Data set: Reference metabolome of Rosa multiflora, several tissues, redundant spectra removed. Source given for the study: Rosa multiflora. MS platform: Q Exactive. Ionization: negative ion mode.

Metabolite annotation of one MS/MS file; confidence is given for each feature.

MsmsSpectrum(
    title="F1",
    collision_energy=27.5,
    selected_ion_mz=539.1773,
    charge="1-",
    peakList=[(59.014, 53, "C2H3O2-"), (71.014, 14, "C3H3O2-"), (85.029, 5, "C4H5O2-"), (89.024, 11, "C3H5O3-"), (101.024, 9, "C4H5O3-"), (107.014, 4), (113.024, 4, "C5H5O3-"), (119.035, 4, "C4H7O4-"), (123.009, 9), (125.024, 15, "C6H5O3-"), (151.003, 5), (163.113, 4, "C11H15O-"), (169.014, 20, "C7H5O5-"), (207.102, 8, "C12H15O3-"), (211.025, 7, "C9H7O6-"), (271.046, 8, "C11H11O8-"), (387.166, 40, "C18H27O9-"), (539.175, 100, "C25H31O13- (precursor)")]
)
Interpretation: Ion C25H31O13-, likely [M-H]- of C25H32O13; structure open. (p = 0.97).
Structure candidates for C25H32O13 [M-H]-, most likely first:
- O=C(O)CC1CCC(=O)C1CC=CCCOC1OC(COC(=O)c2cc(O)c(O)c(O)c2)C(O)C(O)C1O, p=0.11
- CC(C=CCC1C(=O)CCC1CC(=O)O)OC1OC(COC(=O)c2cc(O)c(O)c(O)c2)C(O)C(O)C1O, p=0.06
- something else, p=0.83

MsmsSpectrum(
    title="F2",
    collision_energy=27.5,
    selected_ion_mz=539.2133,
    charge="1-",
    peakList=[(59.014, 16, "C2H3O2-"), (61.988, 17), (71.014, 21, "C3H3O2-"), (73.030, 8, "C3H5O2-"), (85.030, 10, "C4H5O2-"), (108.022, 19, "C6H4O2-•"), (109.030, 15, "C6H5O2-"), (113.024, 9, "C5H5O3-"), (122.038, 96, "C7H6O2-•"), (123.045, 100, "C7H7O2-"), (137.025, 12, "C7H5O3-"), (161.045, 10, "C6H9O5-"), (165.129, 63, "C11H17O-"), (183.139, 57, "C11H19O2-"), (227.129, 16, "C12H19O4-"), (293.139, 13), (495.223, 57, "C25H35O10- (CO2 lost)"), (539.213, 79, "C26H35O12- (precursor)")]
)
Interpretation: The ion is C26H35O12-. (p = 1.00)

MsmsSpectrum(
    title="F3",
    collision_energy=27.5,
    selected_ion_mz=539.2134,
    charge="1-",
    peakList=[(59.014, 10, "C2H3O2-"), (61.988, 50), (73.030, 3), (88.988, 3), (108.022, 37, "C6H4O2-•"), (123.045, 17, "C7H7O2-"), (152.012, 74, "C7H4O4-•"), (165.128, 12, "C11H17O-"), (167.035, 100, "C8H7O4-"), (183.139, 13, "C11H19O2-"), (227.129, 15, "C12H19O4-"), (233.118, 3), (251.129, 6, "C14H19O4-"), (265.144, 3), (269.140, 3), (275.129, 4, "C16H19O4-"), (293.139, 30, "C16H21O5-"), (371.171, 10, "C18H27O8-")]
)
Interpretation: The ion is C26H35O12-. (p = 0.99)
